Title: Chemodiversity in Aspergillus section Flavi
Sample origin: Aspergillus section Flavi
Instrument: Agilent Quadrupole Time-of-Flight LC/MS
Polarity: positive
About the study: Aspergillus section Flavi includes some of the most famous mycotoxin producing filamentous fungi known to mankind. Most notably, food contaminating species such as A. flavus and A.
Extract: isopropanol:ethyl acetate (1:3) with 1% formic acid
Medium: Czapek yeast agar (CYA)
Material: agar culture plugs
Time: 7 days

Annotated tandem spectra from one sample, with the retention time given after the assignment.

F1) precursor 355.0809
Large [20-100%]: m/z 224.0469 [C14H8O3+•] 238.0620 [C15H10O3+•] 255.0649 [C15H11O4+] 265.0497 [C16H9O4+ (C3H6O3 lost)] 266.0567 [C16H10O4+•] 283.0598 [C16H11O5+ (C3H4O2 lost)] 284.0679 [C16H12O5+•] 285.0756 [C16H13O5+ (C3H2O2 lost)] 299.0904 [C17H15O5+ (C2O2 lost)] 311.0545 [C17H11O6+ (C2H4O lost)]
Likely formula C19H14O7 ([M+H]+, ion C19H15O7+). (p = 0.97). RT = 382 s

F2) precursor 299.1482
Large [20-100%]: m/z 221.0809 [C12H13O4+ (C3H10O2 lost)] 245.1168 [C15H17O3+ (3 H2O lost)] 263.1270 [C15H19O4+ (2 H2O lost)] 281.1380 [C15H21O5+ (H2O lost)]
Small [0-20%]: m/z 175.1115 [C12H15O+] 199.1114 [C14H15O+] 203.0713 217.1225 [C14H17O2+ (CH6O4 lost)] 235.1323 [C14H19O3+ (CH2O2 + H2O lost)]
Likely formula C15H22O6 ([M+H]+, ion C15H23O6+). Class: Prenol lipids. (p = 0.95). RT = 294 s

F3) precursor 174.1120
Large [20-100%]: m/z 86.0959 [C5H12N+ (C3H4O3 lost)] 132.1012 [C6H14NO2+ (C2H2O lost)]
Small [0-20%]: m/z 128.1073 [C7H14NO+ (CH2O2 lost)]
[M+H]+, C8H15NO3, CC(O)=NC(CC(C)C)C(=O)O, N-acetyl-l-leucine [level 2] Alternative with the same formula: N-Acetyl-D-allo-isoleucine (CCC(C)C(N=C(C)O)C(=O)O). RT = 246 s

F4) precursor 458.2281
Large [20-100%]: m/z 86.0959 [C5H12N+] 136.0757 [C8H10NO+] 249.1593 [C14H21N2O2+]
Small [0-20%]: m/z 165.0546 [C9H9O3+] 182.0799 [C9H12NO3+] 261.1255 265.0914 277.1536 [C15H21N2O3+] 295.1653 [C15H23N2O4+] 378.1452
Likely formula C24H31N3O6 ([M+H]+, ion C24H32N3O6+). Class: Polypeptides. (p = 0.97). RT = 219 s.
Chance of each structure for C24H31N3O6 [M+H]+: Tyr-Leu-Tyr, CC(C)CC(NC(=O)C(N)Cc1ccc(O)cc1)C(=O)NC(Cc1ccc(O)cc1)C(=O)O, p=0.45 | none of these, p=0.55

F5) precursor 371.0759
Large [20-100%]: m/z 254.0574 [C15H10O4+•] 282.0522 [C16H10O5+•] 315.0853 [C17H15O6+ (C2O2 lost)]
Small [0-20%]: m/z 264.0413 271.0594 [C15H11O5+] 295.0243 300.0619 [C16H12O6+•] 301.0696 [C16H13O6+ (C3H2O2 lost)] 310.0459 [C17H10O6+•] 327.0492 [C17H11O7+ (C2H4O lost)]
Likely formula C19H14O8 ([M+H]+, ion C19H15O8+). (p = 0.99). RT = 344 s

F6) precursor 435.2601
Large [20-100%]: m/z 120.0804 [C8H10N+] 172.0966 [C8H14NO3+] 189.1231 [C8H17N2O3+] 336.1938
Small [0-20%]: m/z 72.0801 [C4H10N+] 101.0684 130.0491 [C5H8NO3+] 173.0562 [C6H9N2O4+] 219.1496 [C13H19N2O+] 317.1787
Likely formula C22H34N4O5 ([M+H]+, ion C22H35N4O5+). (p = 0.97). RT = 290 s.
Chance of each structure for C22H34N4O5 [M+H]+: CC(C)OC(=O)C(CCC(N)=O)NC(=O)C(Cc1ccccc1)NC(=O)C(N)C(C)C (in silico), p=0.11 | none of these, p=0.89

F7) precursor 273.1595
Large [20-100%]: m/z 130.0644 [C9H8N+] 188.0707 [C11H10NO2+ (C5H11N lost)] 205.0968 [C11H13N2O2+ (C5H8 lost)] 256.1329 [C16H18NO2+ (NH3 lost)]
Small [0-20%]: m/z 69.0690 [C5H9+] 144.0794 [C10H10N+] 159.0899 171.0924 217.0962 [C12H13N2O2+ (C4H8 lost)] 273.1614 [precursor]
Likely formula C16H20N2O2 ([M+H]+, ion C16H21N2O2+). (p = 0.94). RT = 321 s.
Chance of each structure for C16H20N2O2 [M+H]+: CC(C)=CCc1cccc2[nH]cc(CC(N)C(=O)O)c12, p=0.10 | R-n-dmat, C=CC(C)(C)n1cc(CC(N)C(=O)O)c2ccccc21, p=0.10 | 2-amino-3-[1-(3-methylbut-2-enyl)indol-3-yl]propanoic acid, CC(C)=CCn1cc(CC(N)C(=O)O)c2ccccc21, p=0.04 | 7-(3-methylbut-2-enyl)-tryptophan, CC(C)=CCc1cccc2c(CC(N)C(=O)O)c[nH]c12, p=0.04 | CC(C)=CCc1ccc2c(CC(N)C(=O)O)c[nH]c2c1, p=0.04 | none of these, p=0.68

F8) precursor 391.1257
Large [20-100%]: m/z 391.1254 [precursor]
Small [0-20%]: m/z 162.0161 [C6H5NNaO3+] 193.0498 [C10H9O4+] 203.0550 [C9H10NNaO3+•] 204.0599 330.0977 347.1343 [C19H20N2NaO3+ (CO2 lost)] 351.0484 363.1306 [C19H20N2NaO4+ (CO lost)] 373.1178
Likely formula C20H20N2O5 ([M+Na]+, ion C20H20N2NaO5+). Another ion of the same compound would help confirm this. (p = 0.91). RT = 422 s

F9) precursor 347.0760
Large [20-100%]: m/z 200.0461 [C12H8O3+•] 212.0466 [C13H8O3+•] 214.0622 [C13H10O3+•] 215.0698 [C13H11O3+] 239.0327 240.0411 [C14H8O4+•] 243.0650 [C14H11O4+] 267.0283 268.0359 [C15H8O5+•] 283.0590 [C16H11O5+ (CH2O2 + H2O lost)]
Ion formula C17H15O8+; adduct and structure open. (p = 1.00). RT = 360 s

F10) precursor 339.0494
Large [20-100%]: m/z 237.0541 [C15H9O3+] 265.0486 [C16H9O4+ (C2H2O3 lost)] 339.0493 [precursor]
Small [0-20%]: m/z 43.0168 [C2H3O+] 187.0382 [C11H7O3+] 209.0585 [C14H9O2+] 255.0658 [C15H11O4+ (C3O3 lost)] 293.0438 [C17H9O5+ (CH2O2 lost)] 311.0555 [C17H11O6+ (CO lost)] 321.0386
Likely formula C18H10O7 ([M+H]+, ion C18H11O7+). (p = 0.94). RT = 368 s.
Chance of each structure for C18H10O7 [M+H]+: O=C1c2cc(O)c(O)c(O)c2C(=O)c2c1cc1cc(O)ccc1c2O (in silico), p=0.06 | Cc1cc2cc3c(c(O)c2c(=O)o1)C(=O)c1c(O)cc(O)cc1C3=O, p=0.04 | O=C1C2=CC=CC(=O)C2(O)C(=O)c2c1cc1c(c2O)C2C=COC2O1, p=0.04 | none of these, p=0.86

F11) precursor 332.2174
Large [20-100%]: m/z 74.0600 [C3H8NO+] 86.0960 [C5H12N+] 102.0549 [C4H8NO2+] 120.0653 [C4H10NO3+] 143.1178 [C7H15N2O+] 162.1123 [C7H16NO3+]
Small [0-20%]: m/z 144.1017 [C7H14NO2+] 172.0967 [C8H14NO3+] 272.1610 314.2091
Likely formula C15H29N3O5 ([M+H]+, ion C15H30N3O5+). (p = 0.99). RT = 260 s

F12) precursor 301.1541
Large [20-100%]: m/z 116.0703 [C5H10NO2+] 126.0914 [C7H12NO+] 184.0754 [C12H10NO+] 301.1539 [precursor]
Small [0-20%]: m/z 84.0438 [C4H6NO+] 132.1014 [C6H14NO2+] 226.1219 [C15H16NO+ (C2H5NO2 lost)] 241.1360 257.1638 [C16H21N2O+ (CO2 lost)] 283.1436 [C17H19N2O2+ (H2O lost)]
Ion C17H21N2O3+; neutral C17H20N2O3, RDBE 9; structure open. RT = 252 s

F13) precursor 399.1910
Large [20-100%]: m/z 182.0809 [C9H12NO3+] 353.1857 [C21H25N2O3+ (CH2O2 lost)] 381.1819 399.1917 [precursor]
Small [0-20%]: m/z 199.1375 200.1051 240.1375 [C16H18NO+] 354.1901 363.1702 [C22H23N2O3+ (2 H2O lost)] 366.1577 [C21H22N2O4+•]
Likely formula C22H26N2O5 ([M+H]+, ion C22H27N2O5+). (p = 0.96). RT = 327 s

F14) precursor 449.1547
Large [20-100%]: m/z 387.1544 [C20H23N2O6+ (CH2O3 lost)] 449.1551 [precursor]
Small [0-20%]: m/z 170.0603 [C11H8NO+] 184.0597 [C8H10NO4+] 187.2234 315.1295 343.1653 [C19H23N2O4+] 369.1411 [C17H23NO8+•] 415.1490 431.1424 [C21H23N2O8+ (H2O lost)]
Formula only (level 4): C21H24N2O9, [M+H]+. RT = 355 s

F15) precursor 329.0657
Large [20-100%]: m/z 282.0518 [C16H10O5+•] 283.0601 [C16H11O5+ (CH2O2 lost)] 311.0552 [C17H11O6+ (H2O lost)]
Small [0-20%]: m/z 329.0650 [precursor]
Likely formula C17H12O7 ([M+H]+, ion C17H13O7+). (p = 0.75). RT = 384 s.
Chance of each structure for C17H12O7 [M+H]+: Aflatoxin Q1, COc1cc2c(c3oc(=O)c4c(c13)C(O)CC4=O)C1C=COC1O2, p=0.16 | aflatoxin G1, COc1cc2c(c3oc(=O)c4c(c13)CCOC4=O)C1C=COC1O2, p=0.05 | Aflatoxin M1, COc1cc2c(c3oc(=O)c4c(c13)CCC4=O)C1(O)C=COC1O2, p=0.04 | none of these, p=0.75

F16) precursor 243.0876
Large [20-100%]: m/z 172.0865 [C10H10N3+ (C2HNO2 lost)] 198.0655 [C11H8N3O+ (CH3NO lost)] 243.0874 [precursor]
Small [0-20%]: m/z 67.0419 88.9799 101.9501 145.0769 182.0702 [C11H8N3+ (CH3NO2 lost)] 199.0949 200.0817 [C11H10N3O+ (HNCO lost)]
[M+H]+ of C12H10N4O2: lumichrome, Cc1cc2nc3[nH]c(=O)[nH]c(=O)c3nc2cc1C. Class: Pteridines and derivatives. (p = 0.91). RT = 323 s.
Chance of each structure for C12H10N4O2 [M+H]+: lumichrome, Cc1cc2nc3[nH]c(=O)[nH]c(=O)c3nc2cc1C, p=0.91 | none of these, p=0.09

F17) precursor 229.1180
Large [20-100%]: m/z 141.1017 [C7H13N2O+ (C3H4O3 lost)] 211.1073 [C10H15N2O3+ (H2O lost)]
Small [0-20%]: m/z 169.0974 [C8H13N2O2+ (C2H4O2 lost)] 183.1138 229.1178 [precursor]
Likely formula C10H16N2O4 ([M+H]+, ion C10H17N2O4+). (p = 0.97). RT = 184 s.
Chance of each structure for C10H16N2O4 [M+H]+: CC(C)CC1NC(=O)C(CC(=O)O)NC1=O, p=0.21 | 2-(5-butan-2-yl-3,6-dioxopiperazin-2-yl)acetic acid, CCC(C)C1NC(=O)C(CC(=O)O)NC1=O (in silico), p=0.04 | none of these, p=0.75

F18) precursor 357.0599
Large [20-100%]: m/z 163.0389 [C9H7O3+] 191.0332 [C10H7O4+] 219.0279 [C11H7O5+] 223.0389 241.0487 [C14H9O4+] 247.0238 [C12H7O6+] 269.0445 [C15H9O5+ (C3H4O3 lost)] 297.0392 [C16H9O6+ (C2H4O2 lost)] 315.0502 [C16H11O7+ (C2H2O lost)] 339.0481 [C18H11O7+ (H2O lost)]
Ion formula C18H13O8+; adduct and structure open. (p = 0.99). RT = 370 s

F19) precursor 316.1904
Large [20-100%]: m/z 43.0535 [C3H7+] 67.0530 93.0692 [C7H9+] 135.1153 165.0538 [C9H9O3+] 206.0809 [C11H12NO3+] 231.1039 316.1903 [precursor]
Small [0-20%]: m/z 248.1244 270.1858 [C18H24NO+ (CH2O2 lost)]
Likely formula C19H25NO3 ([M+H]+, ion C19H26NO3+). (p = 0.91). RT = 331 s.
Chance of each structure for C19H25NO3 [M+H]+: CC1=C(CNC(Cc2ccc(O)cc2)C(=O)O)C(C)(C)CC=C1, p=0.14 | none of these, p=0.86

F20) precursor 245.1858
Large [20-100%]: m/z 41.0382 [C3H5+] 44.0492 [C2H6N+] 58.0650 [C3H8N+] 69.0702 [C5H9+] 86.0962 [C5H12N+]
Small [0-20%]: m/z 44.0129 [CH2NO+] 55.9343 100.9320
Likely formula C12H24N2O3 ([M+H]+, ion C12H25N2O3+). Class: Carboxylic acids and derivatives. (p = 0.98). RT = 200 s

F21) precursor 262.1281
Large [20-100%]: m/z 84.0441 [C4H6NO+] 130.0496 [C5H8NO3+]
Small [0-20%]: m/z 56.0489 [C3H6N+] 85.0276 [C4H5O2+] 102.0544 [C4H8NO2+] 216.1232 [C10H18NO4+ (CH2O2 lost)]
Likely formula C11H19NO6 ([M+H]+, ion C11H20NO6+). Class: Carboxylic acids and derivatives. (p = 0.98). RT = 192 s

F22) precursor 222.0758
Large [20-100%]: m/z 77.0379 [C6H5+] 103.0542 [C8H7+] 130.0649 [C9H8N+ (C2H4O4 lost)]
Small [0-20%]: m/z 91.0528 92.0621 [C7H8+•] 93.0568 [C6H7N+•] 105.0686 118.0859 119.0737 132.0429
Likely formula C11H11NO4 ([M+H]+, ion C11H12NO4+). (p = 0.93). RT = 231 s.
Chance of each structure for C11H11NO4 [M+H]+: 1,2,3,4-tetrahydroquinoline-2,4-dicarboxylic acid, O=C(O)C1CC(C(=O)O)c2ccccc2N1, p=0.06 | O=C(O)C(O)CC1C(=O)Nc2ccccc21 (in silico), p=0.04 | none of these, p=0.90

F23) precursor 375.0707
Large [20-100%]: m/z 339.0502 [C18H11O7+ (2 H2O lost)] 357.0607 [C18H13O8+ (H2O lost)] 375.0714 [precursor]
Small [0-20%]: m/z 297.0394 [C16H9O6+ (C2H6O3 lost)] 315.0486 [C16H11O7+ (C2H4O2 lost)] 317.0296 [C15H9O8+ (C3H6O lost)]
Ion formula C18H15O9+; adduct and structure open. (p = 0.99). RT = 306 s

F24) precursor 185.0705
Large [20-100%]: m/z 114.0454 [C9H6+•] 128.0489 [C9H6N+ (C2H3NO lost)] 140.0491 [C10H6N+ (CH3NO lost)] 141.0564 [C10H7N+•] 167.0594 [C11H7N2+ (H2O lost)] 168.0678 [C11H8N2+•]
Small [0-20%]: m/z 103.0534 [C8H7+ (C3H2N2O lost)] 113.0354 117.0567 [C8H7N+•] 130.0642 [C9H8N+ (C2HNO lost)]
Likely formula C11H8N2O ([M+H]+, ion C11H9N2O+). (p = 0.97). RT = 286 s.
Chance of each structure: [O-][n+]1ccc2c(c1)[nH]c1ccccc12 as [M+H]+ (in silico), p=0.07 | 1-hydroxy-9H-pyrido[2,3-b]indol-1-ium, O[n+]1cccc2c3ccccc3[nH]c21 as [M+H]+, p=0.06 | none of these, p=0.87

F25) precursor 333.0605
Large [20-100%]: m/z 153.0154 191.0331 [C10H7O4+] 195.0421 213.0531 [C13H9O3+] 219.0292 [C11H7O5+] 223.0385 230.0459 241.0494 [C14H9O4+ (C2H4O4 lost)] 247.0210 269.0440 [C15H9O5+ (CH2O2 + H2O lost)]
Ion formula C16H13O8+; adduct and structure open. (p = 1.00). RT = 400 s

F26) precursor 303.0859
Large [20-100%]: m/z 285.0757 [C16H13O5+ (H2O lost)] 303.0858 [precursor]
Small [0-20%]: m/z 175.0761 217.0851 [C13H13O3+ (C3H2O3 lost)] 229.0861 [C14H13O3+ (C2H2O3 lost)] 242.0583 243.0654 [C14H11O4+ (C2H4O2 lost)] 257.0807 [C15H13O4+ (CH2O2 lost)] 270.0511 [C15H10O5+•] 275.0901 [C15H15O5+ (CO lost)]
Likely formula C16H14O6 ([M+H]+, ion C16H15O6+). (p = 0.92). RT = 416 s

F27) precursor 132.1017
Large [20-100%]: m/z 86.0961 [C5H12N+ (CH2O2 lost)]
Small [0-20%]: m/z 44.0494 [C2H6N+ (C4H8O2 lost)] 55.9339 56.9643 62.9816 68.0484 [C4H6N+ (C2H8O2 lost)] 88.0134
Likely formula C6H13NO2 ([M+H]+, ion C6H14NO2+). (p = 0.96). RT = 215 s.
Chance of each structure for C6H13NO2 [M+H]+: Leucine, CC(C)CC(N)C(=O)O, p=0.33 | Isoleucine, CCC(C)C(N)C(=O)O, p=0.04 | none of these, p=0.63

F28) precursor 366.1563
Large [20-100%]: m/z 160.0759 182.0809 226.1229 366.1583 [precursor]
Small [0-20%]: m/z 140.0709 145.1019 [C8H14FO+] 184.0747 [C12H10NO+] 207.0901 308.1096 320.9671
Ion C16H21FN5O4+; neutral C16H20FN5O4, RDBE 9; structure open. RT = 354 s
